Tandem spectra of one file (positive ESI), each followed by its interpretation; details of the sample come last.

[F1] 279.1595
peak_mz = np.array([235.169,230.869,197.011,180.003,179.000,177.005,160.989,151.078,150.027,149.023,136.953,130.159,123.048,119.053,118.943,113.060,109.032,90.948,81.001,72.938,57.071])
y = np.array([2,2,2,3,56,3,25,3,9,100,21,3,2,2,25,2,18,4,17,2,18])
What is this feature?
Not annotated. Retention 438 s.

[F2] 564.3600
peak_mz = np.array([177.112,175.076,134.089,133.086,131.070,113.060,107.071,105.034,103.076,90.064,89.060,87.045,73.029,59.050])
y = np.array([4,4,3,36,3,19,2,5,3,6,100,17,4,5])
ion = ["C8H17O4+","","","","C6H11O3+","","","","","","C4H9O2+","C4H7O2+","",""]
Best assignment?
[M+NH4]+ of C24H50O13. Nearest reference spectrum dodecaethylene glycol, OCCOCCOCCOCCOCCOCCOCCOCCOCCOCCOCCOCCO; the fit is partial, so an isomer is as likely. Retention 296 s.

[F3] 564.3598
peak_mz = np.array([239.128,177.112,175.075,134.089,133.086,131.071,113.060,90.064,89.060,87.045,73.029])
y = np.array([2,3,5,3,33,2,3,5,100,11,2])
ion = ["","C8H17O4+","","","","C6H11O3+","","","C4H9O2+","C4H7O2+",""]
Best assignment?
C24H50O13, [M+NH4]+: dodecaethylene glycol or an isomer (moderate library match). C(COCCOCCOCCOCCOCCO)OCCOCCOCCOCCOCCOCCO. Retention 216 s.

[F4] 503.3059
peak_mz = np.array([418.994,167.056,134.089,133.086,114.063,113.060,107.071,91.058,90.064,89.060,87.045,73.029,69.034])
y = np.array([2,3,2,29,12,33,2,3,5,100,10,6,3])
ion = ["","","","","","","C4H11O3+","","","C4H9O2+","C4H7O2+","",""]
Which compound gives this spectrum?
Level 3: C22H46O12 | [M+H]+ | undecaethylene glycol or isomer | OCCOCCOCCOCCOCCOCCOCCOCCOCCOCCOCCO. Retention 205 s.

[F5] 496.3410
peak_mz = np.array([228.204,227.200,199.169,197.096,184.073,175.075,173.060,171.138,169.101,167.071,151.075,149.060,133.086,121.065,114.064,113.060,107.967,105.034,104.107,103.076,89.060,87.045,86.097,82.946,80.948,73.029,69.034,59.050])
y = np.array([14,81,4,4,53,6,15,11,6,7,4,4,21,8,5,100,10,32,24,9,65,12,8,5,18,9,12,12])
ion = ["","","","C14H13O+","C5H15NO4P+","C11H11O2+","C11H9O2+","C10H19O2+","C13H13+","C9H11O3+","","","","C8H9O+","","C6H9O2+","","C7H5O+","C5H14NO+","C5H11O2+","","C4H7O2+","C5H12N+","","","C3H5O2+","C4H5O+","C3H7O+"]
Annotation?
lysophosphatidylcholine; LPC 16:0; C24H50NO7P; [M+H]+. Retention 989 s.

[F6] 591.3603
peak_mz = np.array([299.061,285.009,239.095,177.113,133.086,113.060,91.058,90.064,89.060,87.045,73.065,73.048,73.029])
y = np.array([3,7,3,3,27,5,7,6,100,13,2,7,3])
ion = ["","","","C8H17O4+","","","","","C4H9O2+","C4H7O2+","","",""]
Which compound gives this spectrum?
Tentative: HO-PEG13-OH (C26H54O14, [M+H]+), OCCOCCOCCOCCOCCOCCOCCOCCOCCOCCOCCOCCOCCO, or a close isomer. Retention 284 s.

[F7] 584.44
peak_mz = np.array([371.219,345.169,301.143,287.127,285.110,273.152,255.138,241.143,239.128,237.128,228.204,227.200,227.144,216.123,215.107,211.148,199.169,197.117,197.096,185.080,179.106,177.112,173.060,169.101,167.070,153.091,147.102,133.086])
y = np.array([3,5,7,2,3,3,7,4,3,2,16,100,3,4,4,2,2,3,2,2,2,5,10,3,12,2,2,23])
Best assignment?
No confident match or formula. Retention 795 s.

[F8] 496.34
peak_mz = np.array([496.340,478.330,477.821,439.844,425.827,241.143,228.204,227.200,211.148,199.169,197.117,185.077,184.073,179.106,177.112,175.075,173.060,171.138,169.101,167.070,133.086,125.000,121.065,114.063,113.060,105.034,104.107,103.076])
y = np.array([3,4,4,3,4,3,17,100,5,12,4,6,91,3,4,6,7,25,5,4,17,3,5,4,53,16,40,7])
ion = ["precursor","C24H49NO6P+ loss of H2O","","","","","","","C16H19+","C12H23O2+","","","C5H15NO4P+","","","C11H11O2+","C11H9O2+","C10H19O2+","C13H13+","C9H11O3+","","","C8H9O+","","C6H9O2+","C7H5O+","C5H14NO+","C5H11O2+"]
Best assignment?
[M+H]+ of LPC 16:0, C24H50NO7P (rule-based lipid annotation). Retention 1123 s.

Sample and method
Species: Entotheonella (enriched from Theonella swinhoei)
Instrument: Q Exactive
Study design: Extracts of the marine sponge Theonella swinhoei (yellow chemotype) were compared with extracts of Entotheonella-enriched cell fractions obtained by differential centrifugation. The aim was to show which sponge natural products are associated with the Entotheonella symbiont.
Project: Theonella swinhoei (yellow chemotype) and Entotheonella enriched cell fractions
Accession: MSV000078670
